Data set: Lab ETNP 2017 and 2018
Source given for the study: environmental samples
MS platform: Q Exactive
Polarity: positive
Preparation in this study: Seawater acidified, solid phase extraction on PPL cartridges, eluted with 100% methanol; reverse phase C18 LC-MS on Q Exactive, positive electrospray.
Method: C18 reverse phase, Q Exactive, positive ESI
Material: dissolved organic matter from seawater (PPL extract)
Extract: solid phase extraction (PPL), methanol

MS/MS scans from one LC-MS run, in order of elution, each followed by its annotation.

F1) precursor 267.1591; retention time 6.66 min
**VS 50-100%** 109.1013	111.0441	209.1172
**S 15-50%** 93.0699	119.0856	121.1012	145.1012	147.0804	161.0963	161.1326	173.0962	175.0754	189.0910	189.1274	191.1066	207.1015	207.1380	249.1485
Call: Ion C15H23O4+, likely [M+H]+ of C15H22O4; structure open. (p = 0.79).
Annotated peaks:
  249.1485 C15H21O3+ loss of H2O
  209.1172 C12H17O3+ loss of C3H6O
  207.1380 C13H19O2+ loss of C2H4O2
  207.1015 C12H15O3+ loss of C3H8O
  191.1066 C12H15O2+ loss of C3H8O2
  189.1274 C13H17O+ loss of C2H6O3
  189.0910 C12H13O2+ loss of C3H10O2
  173.0962 C12H13O+ loss of C3H10O3
  161.1326 C12H17+
  161.0963 C11H13O+
  147.0804 C10H11O+
  145.1012 C11H13+
  121.1012 C9H13+
  119.0856 C9H11+
  111.0441 C6H7O2+
  109.1013 C8H13+
  93.0699 C7H9+

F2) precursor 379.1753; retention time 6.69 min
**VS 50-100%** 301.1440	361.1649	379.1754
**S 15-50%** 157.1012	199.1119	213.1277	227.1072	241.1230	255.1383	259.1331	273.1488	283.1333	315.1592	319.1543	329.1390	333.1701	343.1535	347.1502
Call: The ion is C20H27O7+. (p = 1.00).
Annotated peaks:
  379.1754 C20H27O7+ precursor
  361.1649 C20H25O6+ loss of H2O
  347.1502 C19H23O6+ loss of CH4O
  343.1535 C20H23O5+ loss of 2 H2O
  333.1701 C19H25O5+ loss of CH2O2
  329.1390 C19H21O5+ loss of CH6O2
  319.1543 C18H23O5+ loss of C2H4O2
  315.1592 C19H23O4+ loss of CH2O2 + H2O
  301.1440 C18H21O4+ loss of C2H6O3
  283.1333 C18H19O3+ loss of C2H8O4
  273.1488 C17H21O3+
  259.1331 C16H19O3+
  255.1383 C17H19O2+
  241.1230 C16H17O2+
  227.1072 C15H15O2+
  213.1277 C15H17O+
  199.1119 C14H15O+
  157.1012 C12H13+

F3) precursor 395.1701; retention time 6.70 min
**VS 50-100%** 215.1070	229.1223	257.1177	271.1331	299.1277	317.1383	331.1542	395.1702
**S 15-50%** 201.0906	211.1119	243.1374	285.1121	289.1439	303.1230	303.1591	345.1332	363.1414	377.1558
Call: The ion is C20H27O8+. (p = 1.00).
Annotated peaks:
  395.1702 C20H27O8+ precursor
  345.1332 C19H21O6+ loss of CH6O2
  331.1542 C19H23O5+ loss of CH2O2 + H2O
  317.1383 C18H21O5+ loss of C2H6O3
  303.1591 C18H23O4+ loss of C2H4O4
  303.1230 C17H19O5+ loss of C3H8O3
  299.1277 C18H19O4+ loss of C2H8O4
  289.1439 C17H21O4+
  285.1121 C17H17O4+
  271.1331 C17H19O3+
  257.1177 C16H17O3+
  243.1374 C16H19O2+
  229.1223 C15H17O2+
  215.1070 C14H15O2+
  211.1119 C15H15O+
  201.0906 C13H13O2+

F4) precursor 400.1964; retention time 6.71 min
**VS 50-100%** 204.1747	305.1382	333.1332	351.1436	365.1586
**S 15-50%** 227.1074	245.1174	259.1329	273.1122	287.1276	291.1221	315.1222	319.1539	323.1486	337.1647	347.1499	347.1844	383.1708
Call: The ion is C19H30NO8+. (p = 1.00).
Annotated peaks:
  383.1708 C19H27O8+ loss of NH3
  365.1586 C19H25O7+ loss of H2O + NH3
  351.1436 C18H23O7+ loss of CH7NO
  347.1499 C19H23O6+ loss of 2 H2O + NH3
  337.1647 C18H25O6+ loss of CH5NO2
  333.1332 C18H21O6+ loss of CH9NO2
  323.1486 C17H23O6+ loss of C2H7NO2
  319.1539 C18H23O5+ loss of CH7NO3
  315.1222 C18H19O5+ loss of CH11NO3
  305.1382 C17H21O5+ loss of C2H9NO3
  291.1221 C16H19O5+
  287.1276 C17H19O4+
  273.1122 C16H17O4+
  259.1329 C16H19O3+
  204.1747 C14H22N+

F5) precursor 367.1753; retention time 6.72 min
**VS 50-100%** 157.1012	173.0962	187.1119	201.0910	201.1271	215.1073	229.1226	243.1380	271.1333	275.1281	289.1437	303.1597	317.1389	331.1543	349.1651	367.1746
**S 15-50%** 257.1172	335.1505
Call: The ion is C19H27O7+. (p = 1.00).
Annotated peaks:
  367.1746 C19H27O7+ precursor
  349.1651 C19H25O6+ loss of H2O
  331.1543 C19H23O5+ loss of 2 H2O
  317.1389 C18H21O5+ loss of CH6O2
  303.1597 C18H23O4+ loss of CH2O2 + H2O
  289.1437 C17H21O4+ loss of C2H6O3
  275.1281 C16H19O4+ loss of C3H8O3
  271.1333 C17H19O3+ loss of C2H8O4
  257.1172 C16H17O3+
  243.1380 C16H19O2+
  229.1226 C15H17O2+
  215.1073 C14H15O2+
  201.1271 C14H17O+
  201.0910 C13H13O2+
  187.1119 C13H15O+
  173.0962 C12H13O+
  157.1012 C12H13+

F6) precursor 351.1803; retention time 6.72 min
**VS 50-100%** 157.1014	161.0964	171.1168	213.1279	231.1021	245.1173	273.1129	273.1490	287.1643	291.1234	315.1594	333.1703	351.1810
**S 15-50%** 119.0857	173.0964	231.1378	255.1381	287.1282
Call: The ion is C19H27O6+. (p = 0.99).
Annotated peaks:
  351.1810 C19H27O6+ precursor
  333.1703 C19H25O5+ loss of H2O
  315.1594 C19H23O4+ loss of 2 H2O
  291.1234 C16H19O5+ loss of C3H8O
  287.1643 C18H23O3+ loss of CH2O2 + H2O
  287.1282 C17H19O4+ loss of C2H8O2
  273.1490 C17H21O3+ loss of C2H6O3
  273.1129 C16H17O4+ loss of C3H10O2
  255.1381 C17H19O2+ loss of C2H8O4
  245.1173 C15H17O3+
  231.1378 C15H19O2+
  231.1021 C14H15O3+
  213.1279 C15H17O+
  173.0964 C12H13O+
  171.1168 C13H15+
  161.0964 C11H13O+
  157.1014 C12H13+
  119.0857 C9H11+

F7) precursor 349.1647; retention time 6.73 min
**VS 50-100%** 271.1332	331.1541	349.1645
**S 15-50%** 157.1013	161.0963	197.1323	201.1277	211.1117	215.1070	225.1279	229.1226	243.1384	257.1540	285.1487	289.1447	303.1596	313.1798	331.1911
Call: The ion is C19H25O6+. (p = 1.00).
Annotated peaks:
  349.1645 C19H25O6+ precursor
  331.1541 C19H23O5+ loss of H2O
  303.1596 C18H23O4+ loss of CH2O2
  285.1487 C18H21O3+ loss of CH2O2 + H2O
  271.1332 C17H19O3+ loss of C2H6O3
  257.1540 C17H21O2+ loss of C2H4O4
  243.1384 C16H19O2+
  229.1226 C15H17O2+
  225.1279 C16H17O+
  215.1070 C14H15O2+
  211.1117 C15H15O+
  201.1277 C14H17O+
  197.1323 C15H17+
  161.0963 C11H13O+
  157.1013 C12H13+

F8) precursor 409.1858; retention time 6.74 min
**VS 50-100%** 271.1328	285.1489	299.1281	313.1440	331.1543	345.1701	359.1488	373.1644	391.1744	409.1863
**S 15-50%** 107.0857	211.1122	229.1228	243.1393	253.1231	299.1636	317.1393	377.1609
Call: Ion C21H29O8+, likely [M+H]+ of C21H28O8; structure open. (p = 0.95).
Annotated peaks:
  409.1863 C21H29O8+ precursor
  391.1744 C21H27O7+ loss of H2O
  377.1609 C20H25O7+ loss of CH4O
  373.1644 C21H25O6+ loss of 2 H2O
  359.1488 C20H23O6+ loss of CH6O2
  345.1701 C20H25O5+ loss of CH2O2 + H2O
  331.1543 C19H23O5+ loss of C2H6O3
  317.1393 C18H21O5+ loss of C3H8O3
  313.1440 C19H21O4+ loss of C2H8O4
  299.1636 C19H23O3+
  299.1281 C18H19O4+
  285.1489 C18H21O3+
  271.1328 C17H19O3+
  229.1228 C15H17O2+
  211.1122 C15H15O+
  107.0857 C8H11+

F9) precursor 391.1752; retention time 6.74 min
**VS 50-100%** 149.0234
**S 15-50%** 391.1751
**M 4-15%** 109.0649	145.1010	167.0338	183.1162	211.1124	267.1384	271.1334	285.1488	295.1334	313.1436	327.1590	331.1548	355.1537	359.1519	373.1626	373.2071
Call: The ion is C21H27O7+. (p = 0.99).
Annotated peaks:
  391.1751 C21H27O7+ precursor
  355.1537 C21H23O5+ loss of 2 H2O
  331.1548 C19H23O5+ loss of C2H4O2
  327.1590 C20H23O4+ loss of CH2O2 + H2O
  313.1436 C19H21O4+ loss of C2H6O3
  295.1334 C19H19O3+ loss of C2H8O4
  285.1488 C18H21O3+
  271.1334 C17H19O3+
  267.1384 C18H19O2+
  211.1124 C15H15O+
  183.1162 C14H15+
  167.0338 C8H7O4+
  149.0234 C8H5O3+
  145.1010 C11H13+
  109.0649 C7H9O+

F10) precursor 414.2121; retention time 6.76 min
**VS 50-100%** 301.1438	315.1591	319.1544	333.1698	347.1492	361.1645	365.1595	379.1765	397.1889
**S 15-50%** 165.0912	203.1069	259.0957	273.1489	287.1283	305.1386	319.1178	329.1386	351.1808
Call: Ion C20H32NO8+, likely [M+NH4]+ of C20H28O8; structure open. (p = 0.94).
Annotated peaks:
  379.1765 C20H27O7+ loss of H2O + NH3
  365.1595 C19H25O7+ loss of CH7NO
  361.1645 C20H25O6+ loss of 2 H2O + NH3
  351.1808 C19H27O6+ loss of CH5NO2
  347.1492 C19H23O6+ loss of CH9NO2
  333.1698 C19H25O5+ loss of CH7NO3
  329.1386 C19H21O5+ loss of CH11NO3
  319.1544 C18H23O5+ loss of C2H9NO3
  319.1178 C17H19O6+ loss of C3H13NO2
  315.1591 C19H23O4+ loss of CH9NO4
  305.1386 C17H21O5+
  301.1438 C18H21O4+
  287.1283 C17H19O4+
  273.1489 C17H21O3+
  203.1069 C13H15O2+
  165.0912 C10H13O2+

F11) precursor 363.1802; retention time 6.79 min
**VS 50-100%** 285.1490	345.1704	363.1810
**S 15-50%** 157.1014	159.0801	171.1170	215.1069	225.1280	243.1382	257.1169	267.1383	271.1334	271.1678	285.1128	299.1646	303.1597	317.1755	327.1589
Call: The ion is C20H27O6+. (p = 1.00).
Annotated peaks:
  363.1810 C20H27O6+ precursor
  345.1704 C20H25O5+ loss of H2O
  327.1589 C20H23O4+ loss of 2 H2O
  317.1755 C19H25O4+ loss of CH2O2
  303.1597 C18H23O4+ loss of C2H4O2
  299.1646 C19H23O3+ loss of CH2O2 + H2O
  285.1490 C18H21O3+ loss of C2H6O3
  285.1128 C17H17O4+ loss of C3H10O2
  271.1334 C17H19O3+ loss of C3H8O3
  267.1383 C18H19O2+ loss of C2H8O4
  257.1169 C16H17O3+
  243.1382 C16H19O2+
  225.1280 C16H17O+
  215.1069 C14H15O2+
  171.1170 C13H15+
  159.0801 C11H11O+
  157.1014 C12H13+

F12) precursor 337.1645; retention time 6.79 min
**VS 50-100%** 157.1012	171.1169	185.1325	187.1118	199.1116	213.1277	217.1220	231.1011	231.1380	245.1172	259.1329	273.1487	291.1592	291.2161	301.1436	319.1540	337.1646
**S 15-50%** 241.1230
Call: Ion C18H25O6+, likely [M+H]+ of C18H24O6; structure open. (p = 0.92).
Annotated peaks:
  337.1646 C18H25O6+ precursor
  319.1540 C18H23O5+ loss of H2O
  301.1436 C18H21O4+ loss of 2 H2O
  291.1592 C17H23O4+ loss of CH2O2
  273.1487 C17H21O3+ loss of CH2O2 + H2O
  259.1329 C16H19O3+ loss of C2H6O3
  245.1172 C15H17O3+ loss of C3H8O3
  241.1230 C16H17O2+ loss of C2H8O4
  231.1380 C15H19O2+
  231.1011 C14H15O3+
  217.1220 C14H17O2+
  213.1277 C15H17O+
  199.1116 C14H15O+
  187.1118 C13H15O+
  185.1325 C14H17+
  171.1169 C13H15+
  157.1012 C12H13+

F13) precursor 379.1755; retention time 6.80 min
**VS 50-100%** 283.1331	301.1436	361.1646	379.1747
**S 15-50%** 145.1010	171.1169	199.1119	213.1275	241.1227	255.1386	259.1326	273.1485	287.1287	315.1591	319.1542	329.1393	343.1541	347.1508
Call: The ion is C20H27O7+. (p = 1.00).
Annotated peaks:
  379.1747 C20H27O7+ precursor
  361.1646 C20H25O6+ loss of H2O
  343.1541 C20H23O5+ loss of 2 H2O
  329.1393 C19H21O5+ loss of CH6O2
  319.1542 C18H23O5+ loss of C2H4O2
  315.1591 C19H23O4+ loss of CH2O2 + H2O
  301.1436 C18H21O4+ loss of C2H6O3
  287.1287 C17H19O4+ loss of C3H8O3
  283.1331 C18H19O3+ loss of C2H8O4
  273.1485 C17H21O3+
  259.1326 C16H19O3+
  255.1386 C17H19O2+
  241.1227 C16H17O2+
  213.1275 C15H17O+
  199.1119 C14H15O+
  171.1169 C13H15+
  145.1010 C11H13+

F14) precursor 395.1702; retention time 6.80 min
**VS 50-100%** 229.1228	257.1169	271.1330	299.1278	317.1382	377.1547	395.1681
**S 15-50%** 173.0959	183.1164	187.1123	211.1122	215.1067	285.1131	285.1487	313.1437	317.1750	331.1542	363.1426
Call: Ion C20H27O8+, likely [M+H]+ of C20H26O8; structure open. (p = 0.95).
Annotated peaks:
  395.1681 C20H27O8+ precursor
  331.1542 C19H23O5+ loss of CH2O2 + H2O
  317.1750 C19H25O4+ loss of CH2O4
  317.1382 C18H21O5+ loss of C2H6O3
  313.1437 C19H21O4+ loss of CH6O4
  299.1278 C18H19O4+ loss of C2H8O4
  285.1487 C18H21O3+
  285.1131 C17H17O4+
  271.1330 C17H19O3+
  257.1169 C16H17O3+
  229.1228 C15H17O2+
  215.1067 C14H15O2+
  211.1122 C15H15O+
  187.1123 C13H15O+
  183.1164 C14H15+
  173.0959 C12H13O+

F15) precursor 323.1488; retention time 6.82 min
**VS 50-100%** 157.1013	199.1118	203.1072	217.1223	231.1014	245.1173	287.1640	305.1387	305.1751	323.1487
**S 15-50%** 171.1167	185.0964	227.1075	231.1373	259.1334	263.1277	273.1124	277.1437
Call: The ion is C17H23O6+. (p = 1.00).
Annotated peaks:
  323.1487 C17H23O6+ precursor
  305.1387 C17H21O5+ loss of H2O
  277.1437 C16H21O4+ loss of CH2O2
  273.1124 C16H17O4+ loss of CH6O2
  263.1277 C15H19O4+ loss of C2H4O2
  259.1334 C16H19O3+ loss of CH2O2 + H2O
  245.1173 C15H17O3+ loss of C2H6O3
  231.1373 C15H19O2+ loss of C2H4O4
  231.1014 C14H15O3+ loss of C3H8O3
  227.1075 C15H15O2+ loss of C2H8O4
  217.1223 C14H17O2+
  203.1072 C13H15O2+
  199.1118 C14H15O+
  185.0964 C13H13O+
  171.1167 C13H15+
  157.1013 C12H13+

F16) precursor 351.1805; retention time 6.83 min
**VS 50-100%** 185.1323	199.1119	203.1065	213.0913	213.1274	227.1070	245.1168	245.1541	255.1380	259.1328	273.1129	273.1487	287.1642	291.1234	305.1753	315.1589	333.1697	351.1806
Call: The ion is C19H27O6+. (p = 1.00).
Annotated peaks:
  351.1806 C19H27O6+ precursor
  333.1697 C19H25O5+ loss of H2O
  315.1589 C19H23O4+ loss of 2 H2O
  305.1753 C18H25O4+ loss of CH2O2
  291.1234 C16H19O5+ loss of C3H8O
  287.1642 C18H23O3+ loss of CH2O2 + H2O
  273.1487 C17H21O3+ loss of C2H6O3
  273.1129 C16H17O4+ loss of C3H10O2
  259.1328 C16H19O3+ loss of C3H8O3
  255.1380 C17H19O2+ loss of C2H8O4
  245.1541 C16H21O2+
  245.1168 C15H17O3+
  213.1274 C15H17O+
  203.1065 C13H15O2+
  199.1119 C14H15O+
  185.1323 C14H17+

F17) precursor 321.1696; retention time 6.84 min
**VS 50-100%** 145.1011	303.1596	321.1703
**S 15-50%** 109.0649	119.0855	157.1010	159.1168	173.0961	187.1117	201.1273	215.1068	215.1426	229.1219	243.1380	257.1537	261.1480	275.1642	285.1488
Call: Ion C18H25O5+, likely [M+H]+ of C18H24O5; structure open. (p = 0.88).
Annotated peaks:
  321.1703 C18H25O5+ precursor
  303.1596 C18H23O4+ loss of H2O
  285.1488 C18H21O3+ loss of 2 H2O
  275.1642 C17H23O3+ loss of CH2O2
  261.1480 C16H21O3+ loss of C2H4O2
  257.1537 C17H21O2+ loss of CH2O2 + H2O
  243.1380 C16H19O2+ loss of C2H6O3
  229.1219 C15H17O2+ loss of C3H8O3
  215.1426 C15H19O+
  215.1068 C14H15O2+
  201.1273 C14H17O+
  187.1117 C13H15O+
  173.0961 C12H13O+
  159.1168 C12H15+
  157.1010 C12H13+
  145.1011 C11H13+
  119.0855 C9H11+
  109.0649 C7H9O+

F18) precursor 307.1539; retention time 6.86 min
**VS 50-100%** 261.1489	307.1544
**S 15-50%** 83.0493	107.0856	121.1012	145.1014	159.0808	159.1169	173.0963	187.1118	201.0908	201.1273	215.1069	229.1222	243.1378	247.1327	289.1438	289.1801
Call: The ion is C17H23O5+. (p = 1.00).
Annotated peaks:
  307.1544 C17H23O5+ precursor
  289.1438 C17H21O4+ loss of H2O
  261.1489 C16H21O3+ loss of CH2O2
  247.1327 C15H19O3+ loss of C2H4O2
  243.1378 C16H19O2+ loss of CH2O2 + H2O
  229.1222 C15H17O2+ loss of C2H6O3
  215.1069 C14H15O2+ loss of C3H8O3
  201.1273 C14H17O+
  201.0908 C13H13O2+
  187.1118 C13H15O+
  173.0963 C12H13O+
  159.1169 C12H15+
  159.0808 C11H11O+
  145.1014 C11H13+
  121.1012 C9H13+
  107.0856 C8H11+
  83.0493 C5H7O+

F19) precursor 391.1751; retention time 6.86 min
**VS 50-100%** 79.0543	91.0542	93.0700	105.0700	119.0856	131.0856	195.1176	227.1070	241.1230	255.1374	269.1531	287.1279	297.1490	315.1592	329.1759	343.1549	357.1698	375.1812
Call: The ion is C21H27O7+. (p = 0.97).
Annotated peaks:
  343.1549 C20H23O5+ loss of CH4O2
  329.1759 C20H25O4+ loss of CH2O3
  315.1592 C19H23O4+ loss of C2H4O3
  297.1490 C19H21O3+ loss of C2H6O4
  287.1279 C17H19O4+
  269.1531 C18H21O2+
  255.1374 C17H19O2+
  241.1230 C16H17O2+
  227.1070 C15H15O2+
  195.1176 C15H15+
  131.0856 C10H11+
  119.0856 C9H11+
  105.0700 C8H9+
  93.0700 C7H9+
  91.0542 C7H7+
  79.0543 C6H7+

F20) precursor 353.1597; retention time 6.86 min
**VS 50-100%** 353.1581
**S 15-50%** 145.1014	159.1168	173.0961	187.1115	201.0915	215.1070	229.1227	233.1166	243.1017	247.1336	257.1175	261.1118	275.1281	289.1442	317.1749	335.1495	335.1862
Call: Ion C18H25O7+, likely [M+H]+ of C18H24O7; structure open. (p = 0.92).
Annotated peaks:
  353.1581 C18H25O7+ precursor
  335.1495 C18H23O6+ loss of H2O
  289.1442 C17H21O4+ loss of CH2O2 + H2O
  275.1281 C16H19O4+ loss of C2H6O3
  261.1118 C15H17O4+ loss of C3H8O3
  257.1175 C16H17O3+ loss of C2H8O4
  247.1336 C15H19O3+
  243.1017 C15H15O3+
  233.1166 C14H17O3+
  229.1227 C15H17O2+
  215.1070 C14H15O2+
  201.0915 C13H13O2+
  187.1115 C13H15O+
  173.0961 C12H13O+
  159.1168 C12H15+
  145.1014 C11H13+
